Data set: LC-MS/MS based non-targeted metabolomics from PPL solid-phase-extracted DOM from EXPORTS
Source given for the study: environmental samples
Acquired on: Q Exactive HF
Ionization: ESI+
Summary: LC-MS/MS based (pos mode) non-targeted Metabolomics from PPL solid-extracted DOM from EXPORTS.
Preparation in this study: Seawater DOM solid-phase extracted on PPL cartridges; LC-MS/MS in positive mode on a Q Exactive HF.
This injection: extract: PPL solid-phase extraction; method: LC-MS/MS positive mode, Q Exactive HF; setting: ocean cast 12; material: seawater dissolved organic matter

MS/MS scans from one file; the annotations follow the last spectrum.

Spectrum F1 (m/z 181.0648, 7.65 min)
121.1013   38
152.0621   111 <C12H8+•>
153.0699   785 <C12H9+ (loss of CO)>
157.9483   43
181.0648   1000 <C13H9O+ precursor>
Spectrum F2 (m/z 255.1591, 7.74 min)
57.0706   175 <C4H9+ (loss of C10H14O4)>
95.0857   95 <C7H11+ (loss of C7H12O4)>
109.1015   244 <C8H13+ (loss of C6H10O4)>
111.0806   59 <C7H11O+ (loss of C7H12O3)>
125.0964   63 <C8H13O+ (loss of C6H10O3)>
135.0810   71 <C9H11O+ (loss of C5H12O3)>
137.0962   101 <C9H13O+ (loss of C5H10O3)>
139.0754   213 <C8H11O2+ (loss of C6H12O2)>
149.1325   167 <C11H17+ (loss of C3H6O4)>
151.1483   173 <C11H19+ (loss of C3H4O4)>
167.1432   109 <C11H19O+ (loss of C3H4O3)>
191.1430   78 <C13H19O+ (loss of CH2O2 + H2O)>
195.1381   1000 <C12H19O2+ (loss of C2H4O2)>
255.1587   60 <C14H23O4+ precursor>
Spectrum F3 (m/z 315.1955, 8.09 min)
57.0705   73 <C4H9+>
119.0853   101 <C9H11+ (loss of C11H16O3)>
159.1172   74 <C12H15+ (loss of C8H12O3)>
171.1172   81 <C13H15+ (loss of C7H12O3)>
195.1169   87 <C15H15+ (loss of C5H12O3)>
197.1327   85 <C15H17+ (loss of C5H10O3)>
227.1425   88
255.1389   71 <C17H19O2+ (loss of C3H8O)>
269.1553   96 <C18H21O2+ (loss of C2H6O)>
269.1873   81
279.1767   71
297.1505   70
297.1850   426 <C20H25O2+ (loss of H2O)>
315.1958   1000 <C20H27O3+ precursor>
Spectrum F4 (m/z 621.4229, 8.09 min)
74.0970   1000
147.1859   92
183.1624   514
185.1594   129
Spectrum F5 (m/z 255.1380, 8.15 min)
57.0706   31 <C4H9+ (loss of C13H10O2)>
69.0703   39 <C5H9+ (loss of C12H10O2)>
109.1011   41 <C8H13+ (loss of C9H6O2)>
143.0858   30 <C11H11+ (loss of C6H8O2)>
167.0849   44
171.1147   29
181.1011   32 <C14H13+ (loss of C3H6O2)>
195.1375   64
209.1329   84 <C16H17+ (loss of CH2O2)>
213.1259   51
222.1033   45
237.1282   33 <C17H17O+ (loss of H2O)>
240.1151   48 <C16H16O2+•>
255.1379   1000 <C17H19O2+ precursor>

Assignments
F1 (181.0648): The ion is C13H9O+. Estimated probability 1.00.
Candidates, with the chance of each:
Fluorenone, O=C1c2ccccc2-c2ccccc21 as [M+H]+ 0.30
2-phenylbenzoic acid, O=C(O)c1ccccc1-c1ccccc1 as [M+H-H2O]+ 0.03
something else 0.67
F2 (255.1591): Ion C14H23O4+, likely [M+H]+ of C14H22O4; structure open.
F3 (315.1955): The ion is C20H27O3+. Estimated probability 1.00.
F4 (621.4229): Not annotated.
F5 (255.1380): The ion is C17H19O2+. Estimated probability 0.99.
